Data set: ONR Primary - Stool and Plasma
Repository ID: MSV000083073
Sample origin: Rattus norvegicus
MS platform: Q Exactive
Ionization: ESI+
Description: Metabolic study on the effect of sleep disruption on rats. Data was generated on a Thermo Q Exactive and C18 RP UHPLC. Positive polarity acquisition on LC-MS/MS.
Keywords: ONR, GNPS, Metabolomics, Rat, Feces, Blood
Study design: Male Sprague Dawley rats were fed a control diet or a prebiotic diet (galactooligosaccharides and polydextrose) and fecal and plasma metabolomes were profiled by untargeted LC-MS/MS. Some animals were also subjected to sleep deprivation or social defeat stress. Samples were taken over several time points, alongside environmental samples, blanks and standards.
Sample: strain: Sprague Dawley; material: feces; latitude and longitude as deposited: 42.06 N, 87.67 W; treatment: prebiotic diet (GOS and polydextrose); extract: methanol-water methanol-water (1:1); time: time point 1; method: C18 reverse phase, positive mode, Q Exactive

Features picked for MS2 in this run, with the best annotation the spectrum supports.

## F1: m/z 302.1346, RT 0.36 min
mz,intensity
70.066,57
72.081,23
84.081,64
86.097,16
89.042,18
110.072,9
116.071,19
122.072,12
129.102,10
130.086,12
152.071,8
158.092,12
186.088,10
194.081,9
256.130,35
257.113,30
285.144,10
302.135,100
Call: Likely formula C12H19N3O6 ([M+H]+, ion C12H20N3O6+).
Peaks:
  70.066 = C4H8N+
  72.081 = C4H10N+
  84.081 = C5H10N+
  86.097 = C5H12N+
  110.072 = C5H8N3+
  116.071 = C5H10NO2+
  122.072 = C6H8N3+
  129.102 = C6H13N2O+
  130.086 = C6H12NO2+
  152.071 = C8H10NO2+
  158.092 = C6H12N3O2+
  186.088 = C7H12N3O3+
  194.081 = C10H12NO3+
  256.130 = C11H18N3O4+ (CH2O2 lost)
  257.113 = C11H17N2O5+ (CH3NO lost)
  302.135 = C12H20N3O6+ (precursor)
Ranked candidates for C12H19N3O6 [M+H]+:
  0.40 Glypromate, NCC(=O)N1CCCC1C(=O)NC(CCC(=O)O)C(=O)O
  0.04 Pro-Asp-Ala, CC(NC(=O)C(CC(=O)O)NC(=O)C1CCCN1)C(=O)O
  0.56 something else

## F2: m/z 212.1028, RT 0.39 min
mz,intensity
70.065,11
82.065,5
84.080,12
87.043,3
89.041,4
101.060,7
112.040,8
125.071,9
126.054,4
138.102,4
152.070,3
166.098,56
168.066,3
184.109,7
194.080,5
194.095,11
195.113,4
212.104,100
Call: Composition C9H14N3O3+; not identified further.
Peaks:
  70.065 = C4H8N+
  82.065 = C5H8N+
  84.080 = C5H10N+
  87.043 = C4H7O2+
  101.060 = C5H9O2+
  112.040 = C5H6NO2+
  125.071 = C6H9N2O+ (C3H5NO2 lost)
  126.054 = C6H8NO2+ (C3H6N2O lost)
  138.102 = C7H12N3+ (C2H2O3 lost)
  152.070 = C8H10NO2+ (CH4N2O lost)
  166.098 = C8H12N3O+ (CH2O2 lost)
  168.066 = C8H10NO3+ (CH4N2 lost)
  184.109 = C8H14N3O2+ (CO lost)
  212.104 = C9H14N3O3+ (precursor)

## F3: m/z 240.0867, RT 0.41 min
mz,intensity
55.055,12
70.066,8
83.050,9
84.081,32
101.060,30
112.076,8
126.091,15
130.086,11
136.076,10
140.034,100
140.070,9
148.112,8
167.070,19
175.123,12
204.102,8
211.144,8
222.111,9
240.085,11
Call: Likely formula C11H13NO5 ([M+H]+, ion C11H14NO5+).
Peaks:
  55.055 = C4H7+
  70.066 = C4H8N+
  83.050 = C5H7O+
  84.081 = C5H10N+
  101.060 = C5H9O2+
  112.076 = C6H10NO+
  126.091 = C7H12NO+
  136.076 = C8H10NO+
  140.034 = C6H6NO3+
  140.070 = C7H10NO2+
  167.070 = C9H11O3+ (C2H3NO2 lost)
  240.085 = C11H14NO5+ (precursor)

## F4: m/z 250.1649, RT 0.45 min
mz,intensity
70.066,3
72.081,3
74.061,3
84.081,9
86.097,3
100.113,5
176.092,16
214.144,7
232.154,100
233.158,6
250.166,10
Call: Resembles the [M+H]+ spectrum of a known compound (CCC=CCCCNC(C=O)C(O)C(O)C(O)CO, m/z 276.1805); the precursor differs by -C2H2. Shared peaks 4, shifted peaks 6. So [M+H]+ of C11H23NO5. Treat the relationship as a lead only.
Peaks:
  70.066 = C4H8N+
  74.061 = C3H8NO+
  84.081 = C5H10N+
  86.097 = C5H12N+
  100.113 = C6H14N+
  176.092 = C7H14NO4+ (C4H10O lost)
  214.144 = C11H20NO3+ (2 H2O lost)
  232.154 = C11H22NO4+ (H2O lost)
  250.166 = C11H24NO5+ (precursor)

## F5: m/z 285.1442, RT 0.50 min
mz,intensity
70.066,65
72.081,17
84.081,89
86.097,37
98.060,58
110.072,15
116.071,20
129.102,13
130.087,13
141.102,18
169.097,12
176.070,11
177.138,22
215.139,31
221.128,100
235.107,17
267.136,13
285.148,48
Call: Composition C13H21N2O5+; not identified further.
Peaks:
  70.066 = C4H8N+
  72.081 = C4H10N+
  84.081 = C5H10N+
  86.097 = C5H12N+
  98.060 = C5H8NO+
  116.071 = C5H10NO2+
  129.102 = C6H13N2O+
  130.087 = C6H12NO2+
  141.102 = C7H13N2O+
  169.097 = C8H13N2O2+
  176.070 = C10H10NO2+
  177.138 = C11H17N2+
  215.139 = C10H19N2O3+ (C3H2O2 lost)
  221.128 = C12H17N2O2+ (CH2O2 + H2O lost)
  235.107 = C12H15N2O3+ (CH6O2 lost)
  285.148 = C13H21N2O5+ (precursor)

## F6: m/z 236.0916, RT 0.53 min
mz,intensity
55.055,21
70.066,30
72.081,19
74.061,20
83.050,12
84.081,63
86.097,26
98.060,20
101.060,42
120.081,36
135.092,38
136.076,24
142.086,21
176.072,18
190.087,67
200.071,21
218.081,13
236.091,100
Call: Likely formula C12H13NO4 ([M+H]+, ion C12H14NO4+).
Peaks:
  55.055 = C4H7+
  70.066 = C4H8N+
  72.081 = C4H10N+
  74.061 = C3H8NO+
  83.050 = C5H7O+
  84.081 = C5H10N+
  98.060 = C5H8NO+
  101.060 = C5H9O2+
  120.081 = C8H10N+
  136.076 = C8H10NO+
  190.087 = C11H12NO2+ (CH2O2 lost)
  200.071 = C12H10NO2+ (2 H2O lost)
  218.081 = C12H12NO3+ (H2O lost)
  236.091 = C12H14NO4+ (precursor)

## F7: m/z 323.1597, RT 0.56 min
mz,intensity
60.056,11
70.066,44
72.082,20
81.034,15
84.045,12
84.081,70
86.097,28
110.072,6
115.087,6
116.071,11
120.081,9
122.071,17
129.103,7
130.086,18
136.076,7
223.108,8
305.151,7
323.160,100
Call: Tentative composition C16H23N2O5+. Another ion of the same compound would help confirm this.
Peaks:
  70.066 = C4H8N+
  72.082 = C4H10N+
  81.034 = C5H5O+
  84.045 = C4H6NO+
  84.081 = C5H10N+
  86.097 = C5H12N+
  115.087 = C5H11N2O+
  116.071 = C5H10NO2+
  120.081 = C8H10N+
  129.103 = C6H13N2O+
  130.086 = C6H12NO2+
  136.076 = C8H10NO+
  223.108 = C11H15N2O3+
  305.151 = C16H21N2O4+ (H2O lost)
  323.160 = C16H23N2O5+ (precursor)

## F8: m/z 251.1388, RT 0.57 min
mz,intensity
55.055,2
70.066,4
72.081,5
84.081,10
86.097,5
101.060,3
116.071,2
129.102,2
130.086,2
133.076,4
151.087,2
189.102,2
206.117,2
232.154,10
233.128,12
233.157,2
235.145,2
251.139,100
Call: Composition C13H19N2O3+; not identified further.
Peaks:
  55.055 = C4H7+
  70.066 = C4H8N+
  72.081 = C4H10N+
  84.081 = C5H10N+
  86.097 = C5H12N+
  101.060 = C5H9O2+
  116.071 = C5H10NO2+
  129.102 = C6H13N2O+
  130.086 = C6H12NO2+
  133.076 = C8H9N2+
  151.087 = C8H11N2O+
  189.102 = C11H13N2O+ (C2H6O2 lost)
  206.117 = C12H16NO2+ (CH3NO lost)
  233.128 = C13H17N2O2+ (H2O lost)
  251.139 = C13H19N2O3+ (precursor)

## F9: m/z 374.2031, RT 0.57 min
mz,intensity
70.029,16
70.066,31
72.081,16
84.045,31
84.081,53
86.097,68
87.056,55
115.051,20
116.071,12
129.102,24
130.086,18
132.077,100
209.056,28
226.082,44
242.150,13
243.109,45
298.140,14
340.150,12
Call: Likely formula C15H27N5O6 ([M+H]+, ion C15H28N5O6+). Class: Polypeptides.
Peaks:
  70.029 = C3H4NO+
  70.066 = C4H8N+
  72.081 = C4H10N+
  84.045 = C4H6NO+
  84.081 = C5H10N+
  86.097 = C5H12N+
  87.056 = C3H7N2O+
  115.051 = C4H7N2O2+
  116.071 = C5H10NO2+
  129.102 = C6H13N2O+
  130.086 = C6H12NO2+
  132.077 = C4H10N3O2+
  226.082 = C9H12N3O4+
  242.150 = C11H20N3O3+
  243.109 = C9H15N4O4+
  298.140 = C13H20N3O5+ (C2H8N2O lost)
Ranked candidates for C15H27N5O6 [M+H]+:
  0.09 Asn-Gln-Ile, CCC(C)C(NC(=O)C(CCC(N)=O)NC(=O)C(N)CC(N)=O)C(=O)O
  0.07 Asn-Gln-Leu, CC(C)CC(NC(=O)C(CCC(N)=O)NC(=O)C(N)CC(N)=O)C(=O)O
  0.84 something else

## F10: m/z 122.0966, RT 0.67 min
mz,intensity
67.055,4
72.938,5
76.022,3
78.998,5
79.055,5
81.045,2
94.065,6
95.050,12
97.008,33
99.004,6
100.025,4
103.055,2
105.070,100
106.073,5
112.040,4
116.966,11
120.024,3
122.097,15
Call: Composition C8H12N+; not identified further. Class: Benzene and substituted derivatives.
Peaks:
  67.055 = C5H7+ (C3H5N lost)
  79.055 = C6H7+ (C2H5N lost)
  94.065 = C6H8N+ (C2H4 lost)
  105.070 = C8H9+ (NH3 lost)
  122.097 = C8H12N+ (precursor)

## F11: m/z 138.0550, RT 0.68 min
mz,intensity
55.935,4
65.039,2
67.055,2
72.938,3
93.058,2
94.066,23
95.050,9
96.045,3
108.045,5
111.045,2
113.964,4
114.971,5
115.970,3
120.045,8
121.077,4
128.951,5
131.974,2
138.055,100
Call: Composition C7H8NO2+; not identified further.
Peaks:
  65.039 = C5H5+ (C2H3NO2 lost)
  67.055 = C5H7+ (C2HNO2 lost)
  94.066 = C6H8N+ (CO2 lost)
  95.050 = C6H7O+ (HNCO lost)
  96.045 = C5H6NO+ (C2H2O lost)
  108.045 = C6H6NO+ (CH2O lost)
  111.045 = C6H7O2+ (HCN lost)
  120.045 = C7H6NO+ (H2O lost)
  138.055 = C7H8NO2+ (precursor)

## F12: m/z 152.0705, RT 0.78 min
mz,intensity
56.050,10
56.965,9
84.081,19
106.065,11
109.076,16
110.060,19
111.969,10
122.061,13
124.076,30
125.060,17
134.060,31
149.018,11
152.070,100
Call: Composition C8H10NO2+; not identified further.
Peaks:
  56.050 = C3H6N+ (C5H4O2 lost)
  106.065 = C7H8N+ (CH2O2 lost)
  110.060 = C6H8NO+ (C2H2O lost)
  122.061 = C7H8NO+ (CH2O lost)
  124.076 = C7H10NO+ (CO lost)
  125.060 = C7H9O2+ (HCN lost)
  134.060 = C8H8NO+ (H2O lost)
  152.070 = C8H10NO2+ (precursor)

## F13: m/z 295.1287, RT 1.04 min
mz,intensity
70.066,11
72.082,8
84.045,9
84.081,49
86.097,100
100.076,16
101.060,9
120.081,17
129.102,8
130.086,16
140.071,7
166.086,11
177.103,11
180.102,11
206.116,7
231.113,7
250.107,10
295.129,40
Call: Likely formula C14H18N2O5 ([M+H]+, ion C14H19N2O5+). Class: Carboxylic acids and derivatives.
Peaks:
  70.066 = C4H8N+
  72.082 = C4H10N+
  84.045 = C4H6NO+
  84.081 = C5H10N+
  86.097 = C5H12N+
  100.076 = C5H10NO+
  101.060 = C5H9O2+
  120.081 = C8H10N+
  129.102 = C6H13N2O+
  130.086 = C6H12NO2+
  140.071 = C7H10NO2+
  166.086 = C9H12NO2+
  177.103 = C10H13N2O+
  180.102 = C10H14NO2+
  231.113 = C13H15N2O2+ (CH2O2 + H2O lost)
  250.107 = C13H16NO4+ (CH3NO lost)
  295.129 = C14H19N2O5+ (precursor)

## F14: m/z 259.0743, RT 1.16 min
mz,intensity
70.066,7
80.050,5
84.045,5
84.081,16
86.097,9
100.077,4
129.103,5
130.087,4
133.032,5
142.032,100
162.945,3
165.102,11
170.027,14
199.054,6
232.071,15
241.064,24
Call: Likely formula C10H14N2O4S ([M+H]+, ion C10H15N2O4S+). Class: Carboxylic acids and derivatives.
Peaks:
  70.066 = C4H8N+
  80.050 = C5H6N+
  84.045 = C4H6NO+
  84.081 = C5H10N+
  86.097 = C5H12N+
  129.103 = C6H13N2O+
  130.087 = C6H12NO2+
  133.032 = C5H9O2S+
  142.032 = C6H8NOS+
  165.102 = C9H13N2O+ (CH2O3S lost)
  170.027 = C7H8NO2S+ (C3H7NO2 lost)
  199.054 = C8H11N2O2S+ (C2H4O2 lost)
  241.064 = C10H13N2O3S+ (H2O lost)

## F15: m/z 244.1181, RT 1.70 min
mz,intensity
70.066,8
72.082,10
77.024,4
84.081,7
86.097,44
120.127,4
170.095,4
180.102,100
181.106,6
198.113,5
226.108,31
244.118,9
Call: Likely formula C11H17NO5 ([M+H]+, ion C11H18NO5+).
Peaks:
  70.066 = C4H8N+
  72.082 = C4H10N+
  84.081 = C5H10N+
  86.097 = C5H12N+
  180.102 = C10H14NO2+ (CH2O2 + H2O lost)
  198.113 = C10H16NO3+ (CH2O2 lost)
  226.108 = C11H16NO4+ (H2O lost)
  244.118 = C11H18NO5+ (precursor)

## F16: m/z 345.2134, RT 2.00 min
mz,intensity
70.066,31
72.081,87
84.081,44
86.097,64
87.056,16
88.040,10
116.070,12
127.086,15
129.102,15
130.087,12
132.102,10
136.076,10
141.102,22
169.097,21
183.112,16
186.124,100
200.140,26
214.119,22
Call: Likely formula C15H28N4O5 ([M+H]+, ion C15H29N4O5+).
Peaks:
  70.066 = C4H8N+
  72.081 = C4H10N+
  84.081 = C5H10N+
  86.097 = C5H12N+
  87.056 = C3H7N2O+
  88.040 = C3H6NO2+
  116.070 = C5H10NO2+
  127.086 = C6H11N2O+
  129.102 = C6H13N2O+
  130.087 = C6H12NO2+
  132.102 = C6H14NO2+
  136.076 = C8H10NO+
  141.102 = C7H13N2O+
  169.097 = C8H13N2O2+
  183.112 = C9H15N2O2+
  186.124 = C8H16N3O2+
  200.140 = C9H18N3O2+
  214.119 = C9H16N3O3+
Ranked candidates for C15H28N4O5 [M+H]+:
  0.16 Asn-Val-Ile, CCC(C)C(NC(=O)C(NC(=O)C(N)CC(N)=O)C(C)C)C(=O)O
  0.06 Asn-Val-Leu, CC(C)CC(NC(=O)C(NC(=O)C(N)CC(N)=O)C(C)C)C(=O)O
  0.78 something else

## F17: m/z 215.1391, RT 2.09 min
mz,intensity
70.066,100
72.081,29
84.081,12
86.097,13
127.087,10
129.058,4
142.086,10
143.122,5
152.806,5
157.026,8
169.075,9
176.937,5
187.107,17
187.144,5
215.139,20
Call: Likely formula C10H18N2O3 ([M+H]+, ion C10H19N2O3+). Class: Carboxylic acids and derivatives.
Peaks:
  70.066 = C4H8N+
  72.081 = C4H10N+
  84.081 = C5H10N+
  86.097 = C5H12N+
  127.087 = C6H11N2O+ (C4H8O2 lost)
  142.086 = C7H12NO2+ (C3H7NO lost)
  187.107 = C8H15N2O3+ (C2H4 lost)
  187.144 = C9H19N2O2+ (CO lost)
  215.139 = C10H19N2O3+ (precursor)
Ranked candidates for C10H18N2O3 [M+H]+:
  0.24 H-Pro-Val-OH, CC(C)C(NC(=O)C1CCCN1)C(=O)O
  0.76 something else

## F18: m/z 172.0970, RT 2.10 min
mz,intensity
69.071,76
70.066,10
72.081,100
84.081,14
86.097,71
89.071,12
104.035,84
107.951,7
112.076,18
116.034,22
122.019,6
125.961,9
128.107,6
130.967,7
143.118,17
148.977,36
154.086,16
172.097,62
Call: Composition C8H14NO3+; not identified further.
Peaks:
  69.071 = C5H9+
  70.066 = C4H8N+
  72.081 = C4H10N+
  84.081 = C5H10N+ (C3H4O3 lost)
  86.097 = C5H12N+ (C3H2O3 lost)
  104.035 = C3H6NO3+ (C5H8 lost)
  112.076 = C6H10NO+ (C2H4O2 lost)
  116.034 = C4H6NO3+ (C4H8 lost)
  128.107 = C7H14NO+ (CO2 lost)
  154.086 = C8H12NO2+ (H2O lost)
  172.097 = C8H14NO3+ (precursor)

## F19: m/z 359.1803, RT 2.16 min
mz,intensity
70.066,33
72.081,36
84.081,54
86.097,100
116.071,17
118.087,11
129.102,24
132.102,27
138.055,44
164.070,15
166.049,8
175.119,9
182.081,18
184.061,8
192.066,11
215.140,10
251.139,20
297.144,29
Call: Tentative composition C16H27N2O7+. Another ion of the same compound would help confirm this.
Peaks:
  70.066 = C4H8N+
  72.081 = C4H10N+
  84.081 = C5H10N+
  86.097 = C5H12N+
  116.071 = C5H10NO2+
  118.087 = C5H12NO2+
  129.102 = C6H13N2O+
  132.102 = C6H14NO2+
  138.055 = C7H8NO2+
  164.070 = C9H10NO2+
  166.049 = C8H8NO3+
  182.081 = C9H12NO3+
  184.061 = C8H10NO4+
  192.066 = C10H10NO3+
  215.140 = C10H19N2O3+
  251.139 = C13H19N2O3+
  297.144 = C14H21N2O5+ (C2H6O2 lost)

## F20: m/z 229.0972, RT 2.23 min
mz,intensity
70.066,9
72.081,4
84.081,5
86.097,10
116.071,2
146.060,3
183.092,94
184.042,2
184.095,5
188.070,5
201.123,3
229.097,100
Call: Tentative composition C13H13N2O2+.
Peaks:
  70.066 = C4H8N+
  183.092 = C12H11N2+ (CH2O2 lost)
  188.070 = C11H10NO2+ (C2H3N lost)
  229.097 = C13H13N2O2+ (precursor)
